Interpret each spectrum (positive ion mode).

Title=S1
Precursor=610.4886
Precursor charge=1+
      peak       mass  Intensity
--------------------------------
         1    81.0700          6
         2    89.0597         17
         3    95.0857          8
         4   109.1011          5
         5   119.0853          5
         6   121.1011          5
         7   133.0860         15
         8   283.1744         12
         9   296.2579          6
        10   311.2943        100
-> Ion C32H68NO9+, likely [M+NH4]+ of C32H64O9; structure open. Observed at 718 s.
Annotated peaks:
- 81.0700 = C6H9+
- 95.0857 = C7H11+
- 109.1011 = C8H13+
- 119.0853 = C9H11+
- 283.1744 = C12H27O7+
- 296.2579 = C18H34NO2+
- 311.2943 = C20H39O2+
Ranked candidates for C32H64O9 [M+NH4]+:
- CCCCCCCCCCCCCCCCCC(=O)OCCOCCOCCOCCOCCOCCOCCO: 48%
- not listed: 52%

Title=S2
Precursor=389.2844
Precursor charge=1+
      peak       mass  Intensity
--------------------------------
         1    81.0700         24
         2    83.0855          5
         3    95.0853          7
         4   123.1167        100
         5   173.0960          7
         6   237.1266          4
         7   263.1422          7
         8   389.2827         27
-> Best ion formula, uncertain: C28H37O+. Class: Steroids and steroid derivatives. Observed at 724 s.
Annotated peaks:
- 81.0700 = C6H9+
- 83.0855 = C6H11+
- 95.0853 = C7H11+
- 123.1167 = C9H15+
- 173.0960 = C12H13O+
- 237.1266 = C17H17O+ (loss of C11H20)
- 263.1422 = C19H19O+ (loss of C9H18)
- 389.2827 = precursor

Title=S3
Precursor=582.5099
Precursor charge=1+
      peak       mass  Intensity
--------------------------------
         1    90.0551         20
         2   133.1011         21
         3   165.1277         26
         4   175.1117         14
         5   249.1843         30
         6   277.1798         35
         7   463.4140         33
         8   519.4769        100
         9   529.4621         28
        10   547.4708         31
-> The ion is C35H68NO5+. Observed at 737 s.
Annotated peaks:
- 133.1011 = C10H13+
- 165.1277 = C11H17O+
- 175.1117 = C12H15O+
- 249.1843 = C16H25O2+
- 277.1798 = C17H25O3+
- 463.4140 = C30H55O3+ (loss of C5H13NO2)
- 519.4769 = C34H63O3+ (loss of CH5NO2)
- 529.4621 = C35H61O3+ (loss of 2 H2O + NH3)
- 547.4708 = C35H63O4+ (loss of H2O + NH3)

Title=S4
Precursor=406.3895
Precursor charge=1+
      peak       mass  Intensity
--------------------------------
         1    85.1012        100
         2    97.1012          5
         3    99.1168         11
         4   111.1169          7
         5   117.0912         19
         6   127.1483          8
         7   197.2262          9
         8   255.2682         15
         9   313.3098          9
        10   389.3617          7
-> Ion C23H52NO4+, likely [M+NH4]+ of C23H48O4; structure open. Observed at 739 s.
Annotated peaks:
- 85.1012 = C6H13+
- 97.1012 = C7H13+
- 99.1168 = C7H15+
- 111.1169 = C8H15+
- 117.0912 = C6H13O2+
- 127.1483 = C9H19+
- 197.2262 = C14H29+
- 313.3098 = C20H41O2+ (loss of C3H11NO2)
- 389.3617 = C23H49O4+ (loss of NH3)
Ranked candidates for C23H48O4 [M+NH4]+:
- CCCCCCCCCCCCCCOCC(C)OCC(C)OCC(C)O: 23%
- 2-[2-(2-tetradecoxypropoxy)propoxy]propan-1-ol, CCCCCCCCCCCCCCOC(C)COC(C)COC(C)CO: 3%
- not listed: 74%

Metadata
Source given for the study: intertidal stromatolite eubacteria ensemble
Instrument: Q Exactive
Study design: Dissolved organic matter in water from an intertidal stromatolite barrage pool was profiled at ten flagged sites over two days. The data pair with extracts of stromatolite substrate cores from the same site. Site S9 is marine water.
Run details: setting: stromatolite barrage pool; material: pool water (dissolved organic matter); method: C18 reverse phase, positive ESI, Q Exactive; site: S3; extract: methanol (100%)
Project: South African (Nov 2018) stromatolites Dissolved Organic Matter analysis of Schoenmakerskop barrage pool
